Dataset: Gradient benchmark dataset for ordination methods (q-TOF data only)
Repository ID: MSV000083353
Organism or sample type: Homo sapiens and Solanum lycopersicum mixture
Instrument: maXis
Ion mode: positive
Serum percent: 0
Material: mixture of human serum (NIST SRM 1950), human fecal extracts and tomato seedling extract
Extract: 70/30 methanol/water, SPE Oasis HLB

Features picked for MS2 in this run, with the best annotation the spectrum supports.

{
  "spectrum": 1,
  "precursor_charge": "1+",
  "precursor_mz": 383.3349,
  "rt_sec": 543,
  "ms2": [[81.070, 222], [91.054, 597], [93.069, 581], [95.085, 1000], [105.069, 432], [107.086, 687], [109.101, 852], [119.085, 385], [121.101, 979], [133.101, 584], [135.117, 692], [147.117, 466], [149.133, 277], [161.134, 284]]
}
Ion formula C27H43O+; adduct and structure open.
Peak formulas, by exact mass: 81.070 = C6H9+; 91.054 = C7H7+; 93.069 = C7H9+; 95.085 = C7H11+; 105.069 = C8H9+; 107.086 = C8H11+; 109.101 = C8H13+; 119.085 = C9H11+; 121.101 = C9H13+; 133.101 = C10H13+; 135.117 = C10H15+; 147.117 = C11H15+; 149.133 = C11H17+; 161.134 = C12H17+
Structure candidates for C27H46O3 [M+H-2H2O]+, most likely first: Dihydroxycholesterol, CC(CCCC(C)C1CCC2C3CC=C4CC(O)CCC4(C)C3CCC12C)C(O)O 0.06; CC(CCCC(C)C1CCC2C3CC=C4CC(O)CCC4(C)C3CCC12C)COO 0.04; none of these 0.90

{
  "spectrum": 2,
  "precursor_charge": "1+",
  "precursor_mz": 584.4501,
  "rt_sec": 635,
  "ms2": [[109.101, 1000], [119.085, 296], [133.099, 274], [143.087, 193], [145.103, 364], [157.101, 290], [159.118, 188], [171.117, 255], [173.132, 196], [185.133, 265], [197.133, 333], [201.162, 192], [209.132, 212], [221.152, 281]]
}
Likely formula C40H54O2 ([M+NH4]+, ion C40H58NO2+).
Peak formulas, by exact mass: 109.101 = C8H13+; 119.085 = C9H11+; 133.099 = C10H13+; 143.087 = C11H11+; 145.103 = C11H13+; 157.101 = C12H13+; 159.118 = C12H15+; 171.117 = C13H15+; 173.132 = C13H17+; 185.133 = C14H17+; 197.133 = C15H17+; 201.162 = C15H21+; 209.132 = C16H17+; 221.152 = C14H21O2+
